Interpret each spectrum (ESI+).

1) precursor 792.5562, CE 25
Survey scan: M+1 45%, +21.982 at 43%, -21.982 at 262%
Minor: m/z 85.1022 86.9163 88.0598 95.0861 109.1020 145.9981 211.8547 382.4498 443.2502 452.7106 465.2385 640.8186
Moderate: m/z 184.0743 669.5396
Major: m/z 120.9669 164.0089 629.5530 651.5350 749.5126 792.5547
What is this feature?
The ion is C43H80NNaO8P+. Likely class: Glycerophospholipids. (p = 0.96). Elutes at 661 s.
Annotated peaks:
- 164.0089: C2H8NNaO4P+
- 651.5350: C41H72NaO4+
- 669.5396: C41H75NaO3P+
- 749.5126: C41H75NaO8P+
- 792.5547: C43H80NNaO8P+ (precursor)

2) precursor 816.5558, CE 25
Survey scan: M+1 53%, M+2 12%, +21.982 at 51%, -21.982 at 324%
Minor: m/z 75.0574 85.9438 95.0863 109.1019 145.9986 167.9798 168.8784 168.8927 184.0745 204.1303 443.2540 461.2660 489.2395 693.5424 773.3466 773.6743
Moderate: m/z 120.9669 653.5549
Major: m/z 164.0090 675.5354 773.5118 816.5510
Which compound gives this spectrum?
[M+H]+ of PE 42:8, C47H78NO8P (rule-based lipid annotation). Sum composition; the individual chains are not resolved. Elutes at 662 s.
Annotated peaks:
- 653.5549: C43H73O4+
- 693.5424: C45H74O3P+
- 816.5510: C47H79NO8P+ (precursor)

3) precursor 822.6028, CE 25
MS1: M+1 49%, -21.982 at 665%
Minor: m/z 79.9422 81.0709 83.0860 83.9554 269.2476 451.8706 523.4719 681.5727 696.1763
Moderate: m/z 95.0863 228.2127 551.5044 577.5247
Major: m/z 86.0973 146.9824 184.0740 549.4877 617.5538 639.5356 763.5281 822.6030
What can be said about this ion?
Tentative composition C45H86NNaO8P+. Elutes at 663 s.
Annotated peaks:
- 86.0973: C5H12N+
- 95.0863: C7H11+
- 146.9824: C2H5NaO4P+
- 523.4719: C31H64NaO4+
- 549.4877: C33H66NaO4+
- 551.5044: C33H68NaO4+
- 577.5247: C37H69O4+
- 763.5281: C42H77NaO8P+
- 822.6030: C45H86NNaO8P+ (precursor)

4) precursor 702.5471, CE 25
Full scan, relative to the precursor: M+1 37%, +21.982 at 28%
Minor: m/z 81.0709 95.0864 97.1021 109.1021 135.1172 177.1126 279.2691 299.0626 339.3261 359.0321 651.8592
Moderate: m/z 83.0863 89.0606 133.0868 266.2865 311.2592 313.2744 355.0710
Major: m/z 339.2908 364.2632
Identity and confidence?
Likely formula C39H76NO7P ([M+H]+, ion C39H77NO7P+). (p = 0.95). Elutes at 670 s.
Annotated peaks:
- 83.0863: C6H11+
- 109.1021: C8H13+
- 135.1172: C10H15+
- 266.2865: C18H36N+
- 339.2908: C21H39O3+
- 364.2632: C18H39NO4P+

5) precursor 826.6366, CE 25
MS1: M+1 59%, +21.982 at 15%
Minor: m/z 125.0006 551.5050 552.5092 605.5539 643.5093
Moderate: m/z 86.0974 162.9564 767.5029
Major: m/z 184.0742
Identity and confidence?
The ion is C47H89NO8P+. (p = 0.91). Elutes at 678 s.
Annotated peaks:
- 86.0974: C5H12N+
- 184.0742: C5H15NO4P+

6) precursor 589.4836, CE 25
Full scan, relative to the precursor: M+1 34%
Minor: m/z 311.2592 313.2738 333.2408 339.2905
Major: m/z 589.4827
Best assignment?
Likely formula C35H66O5 ([M+Na]+, ion C35H66NaO5+). (p = 0.98). Elutes at 679 s.
Annotated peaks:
- 311.2592: C17H36NaO3+
- 339.2905: C19H40NaO3+
- 589.4827: C35H66NaO5+ (precursor)

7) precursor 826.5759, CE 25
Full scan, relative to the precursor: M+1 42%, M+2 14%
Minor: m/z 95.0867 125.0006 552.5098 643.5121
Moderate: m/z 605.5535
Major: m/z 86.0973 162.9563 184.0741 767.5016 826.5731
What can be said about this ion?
[M+K]+ of PC 36:1, C44H86NO8P. This ion alone may not settle the call. (p = 0.90). Elutes at 680 s.
Annotated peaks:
- 86.0973: C5H12N+
- 162.9563: C2H5KO4P+
- 605.5535: C39H73O4+
- 826.5731: C44H86KNO8P+ (precursor)

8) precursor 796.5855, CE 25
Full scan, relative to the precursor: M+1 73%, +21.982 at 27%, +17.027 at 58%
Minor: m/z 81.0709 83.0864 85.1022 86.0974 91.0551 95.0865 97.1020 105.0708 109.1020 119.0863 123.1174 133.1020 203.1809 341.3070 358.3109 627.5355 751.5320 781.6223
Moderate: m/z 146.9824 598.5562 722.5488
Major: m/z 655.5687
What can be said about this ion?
The ion is C45H83NO8P+. (p = 0.99). Elutes at 682 s.
Annotated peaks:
- 81.0709: C6H9+
- 95.0865: C7H11+
- 655.5687: C43H75O4+

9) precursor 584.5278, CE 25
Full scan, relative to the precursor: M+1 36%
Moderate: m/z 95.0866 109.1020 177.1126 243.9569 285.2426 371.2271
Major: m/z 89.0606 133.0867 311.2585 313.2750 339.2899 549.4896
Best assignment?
Fragments are those of a diacylglycerol. Mass fits DG 16:0_16:1, C35H66O5, as [M+NH4]+. Elutes at 682 s.
Annotated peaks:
- 95.0866: C7H11+
- 109.1020: C8H13+
- 313.2750: C19H37O3+

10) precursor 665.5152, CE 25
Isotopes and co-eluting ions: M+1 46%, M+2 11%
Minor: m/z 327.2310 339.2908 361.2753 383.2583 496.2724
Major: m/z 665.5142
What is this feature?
Likely formula C41H70O5 ([M+Na]+, ion C41H70NaO5+). (p = 0.96). Elutes at 683 s.
Annotated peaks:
- 327.2310: C20H32NaO2+
- 383.2583: C23H36NaO3+
- 665.5142: C41H70NaO5+ (precursor)

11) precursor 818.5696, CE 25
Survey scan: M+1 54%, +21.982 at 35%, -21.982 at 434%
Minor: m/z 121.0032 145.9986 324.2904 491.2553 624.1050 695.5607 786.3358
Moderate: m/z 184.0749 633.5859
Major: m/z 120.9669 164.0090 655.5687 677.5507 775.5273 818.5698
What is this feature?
The ion is C45H82NNaO8P+. Likely class: Glycerophospholipids. (p = 0.92). Elutes at 684 s.
Annotated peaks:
- 164.0090: C2H8NNaO4P+
- 491.2553: C25H41NaO6P+
- 677.5507: C43H74NaO4+
- 818.5698: C45H82NNaO8P+ (precursor)

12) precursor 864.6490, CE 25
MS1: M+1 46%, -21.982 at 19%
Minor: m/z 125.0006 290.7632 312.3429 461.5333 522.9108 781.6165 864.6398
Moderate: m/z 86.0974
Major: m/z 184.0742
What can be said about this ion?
Lipid: PC 42:5 (C50H90NO8P, [M+H]+). Elutes at 684 s.
Annotated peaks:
- 86.0974: C5H12N+
- 184.0742: C5H15NO4P+

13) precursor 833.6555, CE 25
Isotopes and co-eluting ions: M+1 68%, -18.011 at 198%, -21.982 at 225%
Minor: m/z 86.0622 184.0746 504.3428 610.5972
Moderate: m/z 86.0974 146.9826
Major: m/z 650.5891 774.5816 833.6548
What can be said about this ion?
Likely formula C47H91N2O6P ([M+Na]+, ion C47H91N2NaO6P+). (p = 0.99). Elutes at 684 s.
Annotated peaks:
- 86.0974: C5H12N+
- 146.9826: C2H5NaO4P+
- 774.5816: C44H82NNaO6P+
- 833.6548: C47H91N2NaO6P+ (precursor)

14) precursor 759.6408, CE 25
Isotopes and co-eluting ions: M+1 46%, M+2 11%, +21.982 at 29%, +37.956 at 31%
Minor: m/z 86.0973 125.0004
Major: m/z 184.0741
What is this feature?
[M+H]+ of SM 38:1;O2, C43H87N2O6P. (p = 0.93). Elutes at 684 s.
Annotated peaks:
- 184.0741: C5H15NO4P+

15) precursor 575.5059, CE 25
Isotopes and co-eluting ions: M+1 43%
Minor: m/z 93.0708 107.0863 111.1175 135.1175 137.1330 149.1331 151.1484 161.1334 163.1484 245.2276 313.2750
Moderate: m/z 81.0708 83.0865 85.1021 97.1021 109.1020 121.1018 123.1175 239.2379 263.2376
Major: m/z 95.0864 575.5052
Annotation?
The ion is C37H67O4+. (p = 1.00). Elutes at 692 s.
Annotated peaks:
- 81.0708: C6H9+
- 83.0865: C6H11+
- 85.1021: C6H13+
- 93.0708: C7H9+
- 95.0864: C7H11+
- 97.1021: C7H13+
- 107.0863: C8H11+
- 109.1020: C8H13+
- 111.1175: C8H15+
- 121.1018: C9H13+
- 123.1175: C9H15+
- 135.1175: C10H15+
- 137.1330: C10H17+
- 149.1331: C11H17+
- 151.1484: C11H19+
- 161.1334: C12H17+
- 239.2379: C16H31O+
- 245.2276: C18H29+
- 313.2750: C19H37O3+
- 575.5052: C37H67O4+ (precursor)

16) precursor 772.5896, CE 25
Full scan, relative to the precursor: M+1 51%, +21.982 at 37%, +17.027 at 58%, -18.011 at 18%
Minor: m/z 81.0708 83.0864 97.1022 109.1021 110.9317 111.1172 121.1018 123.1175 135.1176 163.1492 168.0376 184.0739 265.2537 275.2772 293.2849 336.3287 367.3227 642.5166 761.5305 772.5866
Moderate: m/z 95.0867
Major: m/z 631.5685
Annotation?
[M+H]+ of PE 38:2, C43H82NO8P (rule-based lipid annotation). Elutes at 702 s.
Annotated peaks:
- 81.0708: C6H9+
- 95.0867: C7H11+
- 265.2537: C18H33O+
- 631.5685: C41H75O4+
- 772.5866: C43H83NO8P+ (precursor)

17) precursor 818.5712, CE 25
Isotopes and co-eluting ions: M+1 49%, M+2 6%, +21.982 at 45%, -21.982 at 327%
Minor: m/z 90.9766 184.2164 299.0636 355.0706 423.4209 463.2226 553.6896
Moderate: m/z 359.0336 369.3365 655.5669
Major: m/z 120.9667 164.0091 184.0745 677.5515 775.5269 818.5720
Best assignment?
The ion is C45H82NNaO8P+. Likely class: Glycerophospholipids. (p = 0.97). Elutes at 706 s.
Annotated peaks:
- 164.0091: C2H8NNaO4P+
- 655.5669: C41H76NaO4+
- 677.5515: C43H74NaO4+
- 818.5720: C45H82NNaO8P+ (precursor)

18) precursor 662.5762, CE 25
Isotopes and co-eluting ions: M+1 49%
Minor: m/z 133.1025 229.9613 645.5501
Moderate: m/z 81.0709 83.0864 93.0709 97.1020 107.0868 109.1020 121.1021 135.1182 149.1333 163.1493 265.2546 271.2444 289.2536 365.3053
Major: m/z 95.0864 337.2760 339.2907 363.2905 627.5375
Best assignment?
Fragments are those of a diacylglycerol. Mass fits DG 18:1_20:3, C41H72O5, as [M+NH4]+. Elutes at 711 s.
Annotated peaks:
- 81.0709: C6H9+
- 83.0864: C6H11+
- 93.0709: C7H9+
- 95.0864: C7H11+
- 97.1020: C7H13+
- 107.0868: C8H11+
- 109.1020: C8H13+
- 121.1021: C9H13+
- 133.1025: C10H13+
- 135.1182: C10H15+
- 149.1333: C11H17+
- 163.1493: C12H19+
- 265.2546: C18H33O+
- 271.2444: C20H31+
- 337.2760: C21H37O3+
- 339.2907: C21H39O3+
- 627.5375: C41H71O4+
- 645.5501: C41H73O5+

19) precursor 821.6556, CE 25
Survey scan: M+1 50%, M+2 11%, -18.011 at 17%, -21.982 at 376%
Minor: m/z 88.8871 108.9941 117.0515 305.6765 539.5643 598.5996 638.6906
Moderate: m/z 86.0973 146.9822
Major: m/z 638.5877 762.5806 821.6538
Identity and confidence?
Likely formula C46H91N2O6P ([M+Na]+, ion C46H91N2NaO6P+). (p = 0.98). Elutes at 712 s.
Annotated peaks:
- 86.0973: C5H12N+
- 638.5877: C41H77NNaO2+
- 762.5806: C43H82NNaO6P+
- 821.6538: C46H91N2NaO6P+ (precursor)

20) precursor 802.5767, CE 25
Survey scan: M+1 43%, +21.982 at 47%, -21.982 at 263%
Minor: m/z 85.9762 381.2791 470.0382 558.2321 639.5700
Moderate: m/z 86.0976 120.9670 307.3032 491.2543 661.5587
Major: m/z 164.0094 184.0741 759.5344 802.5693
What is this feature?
The ion is C45H82NNaO7P+. Likely class: Glycerophospholipids. This ion alone may not settle the call. (p = 0.97). Elutes at 719 s.
Annotated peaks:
- 86.0976: C5H12N+
- 164.0094: C2H8NNaO4P+
- 307.3032: C21H39O+
- 759.5344: C43H77NaO7P+
- 802.5693: C45H82NNaO7P+ (precursor)

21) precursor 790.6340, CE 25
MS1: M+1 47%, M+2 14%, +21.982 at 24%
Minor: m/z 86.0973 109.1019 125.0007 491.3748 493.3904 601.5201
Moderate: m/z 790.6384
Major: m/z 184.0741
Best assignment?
[M+H]+ of PC 36:0, C44H88NO8P (rule-based lipid annotation). Elutes at 744 s.
Annotated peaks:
- 184.0741: C5H15NO4P+
- 790.6384: C44H89NO8P+ (precursor)

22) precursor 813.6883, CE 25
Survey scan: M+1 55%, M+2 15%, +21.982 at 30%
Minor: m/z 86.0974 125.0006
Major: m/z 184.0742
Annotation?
[M+H]+ of SM 42:2;O2, C47H93N2O6P. (p = 0.98). Elutes at 748 s.
Annotated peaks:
- 86.0974: C5H12N+
- 184.0742: C5H15NO4P+

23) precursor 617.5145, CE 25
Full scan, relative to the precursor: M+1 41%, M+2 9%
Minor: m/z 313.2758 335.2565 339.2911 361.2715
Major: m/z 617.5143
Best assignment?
Tentative composition C37H70NaO5+. Elutes at 751 s.
Annotated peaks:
- 313.2758: C19H37O3+
- 617.5143: C37H70NaO5+ (precursor)

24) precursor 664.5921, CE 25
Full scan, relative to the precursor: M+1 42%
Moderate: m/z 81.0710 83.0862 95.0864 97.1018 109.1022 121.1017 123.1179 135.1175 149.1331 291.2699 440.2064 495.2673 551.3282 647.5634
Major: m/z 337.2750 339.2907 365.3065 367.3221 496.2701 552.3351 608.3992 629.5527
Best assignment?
[M+NH4]+ of DG 38:3, C41H74O5 (rule-based lipid annotation). Elutes at 761 s.
Annotated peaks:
- 81.0710: C6H9+
- 83.0862: C6H11+
- 95.0864: C7H11+
- 97.1018: C7H13+
- 109.1022: C8H13+
- 121.1017: C9H13+
- 123.1179: C9H15+
- 135.1175: C10H15+
- 149.1331: C11H17+
- 291.2699: C20H35O+
- 365.3065: C23H41O3+

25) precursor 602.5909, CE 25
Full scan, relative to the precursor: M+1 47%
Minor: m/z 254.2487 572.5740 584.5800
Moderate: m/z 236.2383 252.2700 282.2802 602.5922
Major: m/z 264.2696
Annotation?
Head-group and chain ions give ceramide: Cer 18:1;O2/22:1, C40H77NO3, [M+H-H2O]+. Elutes at 765 s.
Annotated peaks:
- 236.2383: C16H30N+
- 252.2700: C17H34N+
- 264.2696: C18H34N+
- 584.5800: C40H74NO+
- 602.5922: C40H76NO2+ (precursor)

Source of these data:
Species: Mus musculus
Acquired on: Thermo Q Exactive Plus Orbitrap
Material: liver
Time: 16 weeks
Genotype: LBP overexpression knock-in (LBP KI/KI)
Method: positive mode, reversed phase C18
Treatment: high-fat diet
Sample: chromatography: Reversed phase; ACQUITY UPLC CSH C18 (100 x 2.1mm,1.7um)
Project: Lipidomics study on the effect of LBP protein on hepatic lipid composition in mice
